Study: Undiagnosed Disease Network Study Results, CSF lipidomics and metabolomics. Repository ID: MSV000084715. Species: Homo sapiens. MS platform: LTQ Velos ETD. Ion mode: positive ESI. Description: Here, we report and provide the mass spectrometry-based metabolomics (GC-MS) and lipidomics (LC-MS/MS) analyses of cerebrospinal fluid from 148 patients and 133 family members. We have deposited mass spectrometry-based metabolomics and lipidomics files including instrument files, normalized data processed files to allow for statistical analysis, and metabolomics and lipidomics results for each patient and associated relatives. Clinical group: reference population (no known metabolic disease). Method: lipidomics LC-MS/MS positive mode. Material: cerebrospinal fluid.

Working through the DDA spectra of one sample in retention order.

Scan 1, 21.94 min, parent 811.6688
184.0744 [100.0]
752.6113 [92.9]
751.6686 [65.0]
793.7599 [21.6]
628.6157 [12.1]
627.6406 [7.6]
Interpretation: SM 42:3;O2, C47H91N2O6P, [M+H]+; sphingomyelin by its class-specific fragments.
Peak assignments: m/z 184.0744 C5H15NO4P+ | m/z 627.6406 C39H83N2O3+ | m/z 752.6113 C45H85O6P+•

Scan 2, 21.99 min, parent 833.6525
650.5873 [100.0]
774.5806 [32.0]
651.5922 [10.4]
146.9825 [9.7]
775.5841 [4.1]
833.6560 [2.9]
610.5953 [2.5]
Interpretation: Ion C47H91N2NaO6P+, likely [M+Na]+ of C47H91N2O6P; structure open. Likely class: Sphingolipids.
Peak assignments: m/z 146.9825 C2H5NaO4P+ | m/z 774.5806 C44H82NNaO6P+ | m/z 833.6560 C47H91N2NaO6P+ (precursor)

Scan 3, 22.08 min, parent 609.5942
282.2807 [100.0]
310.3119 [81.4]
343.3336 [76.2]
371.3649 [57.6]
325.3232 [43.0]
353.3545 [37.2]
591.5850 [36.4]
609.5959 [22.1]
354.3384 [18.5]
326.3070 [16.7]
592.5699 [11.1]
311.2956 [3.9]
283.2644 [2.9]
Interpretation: Ion C38H77N2O3+, likely [M+H]+ of C38H76N2O3; structure open. Likely class: Fatty Acyls.
Peak assignments: m/z 282.2807 C18H36NO+ | m/z 310.3119 C20H40NO+ | m/z 325.3232 C20H41N2O+ | m/z 326.3070 C20H40NO2+ | m/z 343.3336 C20H43N2O2+ | m/z 353.3545 C22H45N2O+ | m/z 354.3384 C22H44NO2+ | m/z 371.3649 C22H47N2O2+ | m/z 591.5850 C38H75N2O2+ | m/z 592.5699 C38H74NO3+ | m/z 609.5959 C38H77N2O3+ (precursor)

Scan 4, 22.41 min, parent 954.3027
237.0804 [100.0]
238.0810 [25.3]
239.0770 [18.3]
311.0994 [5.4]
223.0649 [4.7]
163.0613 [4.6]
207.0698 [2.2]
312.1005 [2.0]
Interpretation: No confident match or formula.

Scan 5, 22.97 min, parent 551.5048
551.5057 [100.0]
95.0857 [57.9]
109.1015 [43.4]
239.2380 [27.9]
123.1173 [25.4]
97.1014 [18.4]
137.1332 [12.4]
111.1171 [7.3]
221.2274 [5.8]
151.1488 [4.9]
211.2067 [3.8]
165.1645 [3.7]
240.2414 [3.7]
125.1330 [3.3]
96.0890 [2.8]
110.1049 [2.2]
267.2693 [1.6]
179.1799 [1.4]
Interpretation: Composition C35H67O4+; not identified further. Likely class: Glycerolipids.
Peak assignments: m/z 95.0857 C7H11+ | m/z 97.1014 C7H13+ | m/z 109.1015 C8H13+ | m/z 111.1171 C8H15+ | m/z 123.1173 C9H15+ | m/z 125.1330 C9H17+ | m/z 137.1332 C10H17+ | m/z 151.1488 C11H19+ | m/z 165.1645 C12H21+ | m/z 211.2067 C14H27O+ | m/z 221.2274 C16H29+ | m/z 239.2380 C16H31O+ | m/z 551.5057 C35H67O4+ (precursor)

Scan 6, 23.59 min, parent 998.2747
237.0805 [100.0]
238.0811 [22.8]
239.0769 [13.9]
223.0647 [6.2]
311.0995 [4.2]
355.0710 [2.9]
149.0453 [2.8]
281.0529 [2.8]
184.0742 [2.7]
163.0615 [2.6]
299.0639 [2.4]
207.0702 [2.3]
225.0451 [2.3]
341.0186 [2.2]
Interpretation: No annotation.

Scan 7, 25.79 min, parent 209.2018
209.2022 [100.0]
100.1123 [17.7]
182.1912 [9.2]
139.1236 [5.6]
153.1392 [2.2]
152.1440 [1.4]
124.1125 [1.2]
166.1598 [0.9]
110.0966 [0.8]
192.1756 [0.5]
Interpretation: Ion C13H25N2+, likely [M+H]+ of C13H24N2; structure open.
Peak assignments: m/z 100.1123 C6H14N+ | m/z 110.0966 C7H12N+ | m/z 124.1125 C8H14N+ | m/z 139.1236 C8H15N2+ | m/z 152.1440 C10H18N+ | m/z 153.1392 C9H17N2+ | m/z 166.1598 C11H20N+ | m/z 182.1912 C12H24N+ | m/z 209.2022 C13H25N2+ (precursor)

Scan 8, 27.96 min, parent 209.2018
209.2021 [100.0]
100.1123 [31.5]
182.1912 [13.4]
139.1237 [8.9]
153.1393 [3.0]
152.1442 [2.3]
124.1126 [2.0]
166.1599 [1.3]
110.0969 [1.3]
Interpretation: Ion C13H25N2+, likely [M+H]+ of C13H24N2; structure open.
Peak assignments: m/z 100.1123 C6H14N+ | m/z 110.0969 C7H12N+ | m/z 124.1126 C8H14N+ | m/z 139.1237 C8H15N2+ | m/z 152.1442 C10H18N+ | m/z 153.1393 C9H17N2+ | m/z 166.1599 C11H20N+ | m/z 182.1912 C12H24N+ | m/z 209.2021 C13H25N2+ (precursor)

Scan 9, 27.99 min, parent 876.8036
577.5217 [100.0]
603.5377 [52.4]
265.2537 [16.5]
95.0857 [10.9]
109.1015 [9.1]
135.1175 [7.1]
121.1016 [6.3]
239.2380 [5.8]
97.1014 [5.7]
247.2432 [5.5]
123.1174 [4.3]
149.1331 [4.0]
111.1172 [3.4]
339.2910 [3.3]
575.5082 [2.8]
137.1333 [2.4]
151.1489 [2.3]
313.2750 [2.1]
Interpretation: Lipid: TG 52:2 (C55H102O6, [M+NH4]+).
Peak assignments: m/z 95.0857 C7H11+ | m/z 97.1014 C7H13+ | m/z 109.1015 C8H13+ | m/z 121.1016 C9H13+ | m/z 123.1174 C9H15+ | m/z 135.1175 C10H15+ | m/z 149.1331 C11H17+ | m/z 239.2380 C16H31O+ | m/z 247.2432 C18H31+ | m/z 265.2537 C18H33O+ | m/z 577.5217 C37H69O4+ | m/z 603.5377 C39H71O4+

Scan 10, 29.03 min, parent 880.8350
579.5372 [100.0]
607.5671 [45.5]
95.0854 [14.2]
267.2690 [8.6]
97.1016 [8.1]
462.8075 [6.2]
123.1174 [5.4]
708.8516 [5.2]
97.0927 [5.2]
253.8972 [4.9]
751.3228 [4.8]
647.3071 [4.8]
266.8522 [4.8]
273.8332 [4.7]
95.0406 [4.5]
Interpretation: triacylglycerol; TG 52:0; C55H106O6; [M+NH4]+.
Peak assignments: m/z 95.0854 C7H11+ | m/z 97.1016 C7H13+ | m/z 123.1174 C9H15+ | m/z 267.2690 C18H35O+ | m/z 579.5372 C37H71O4+ | m/z 607.5671 C39H75O4+

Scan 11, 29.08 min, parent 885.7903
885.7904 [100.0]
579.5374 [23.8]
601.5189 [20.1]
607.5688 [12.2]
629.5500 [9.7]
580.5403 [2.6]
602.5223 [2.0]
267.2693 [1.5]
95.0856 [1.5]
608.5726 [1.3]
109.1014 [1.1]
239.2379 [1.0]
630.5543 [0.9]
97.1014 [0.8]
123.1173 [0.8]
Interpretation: Ion C55H106NaO6+, likely [M+Na]+ of C55H106O6; structure open. Likely class: Glycerolipids.
Peak assignments: m/z 95.0856 C7H11+ | m/z 109.1014 C8H13+ | m/z 239.2379 C16H31O+ | m/z 267.2693 C18H35O+ | m/z 579.5374 C37H71O4+ | m/z 601.5189 C37H70NaO4+ | m/z 607.5688 C39H75O4+ | m/z 629.5500 C39H74NaO4+ | m/z 885.7904 C55H106NaO6+ (precursor)
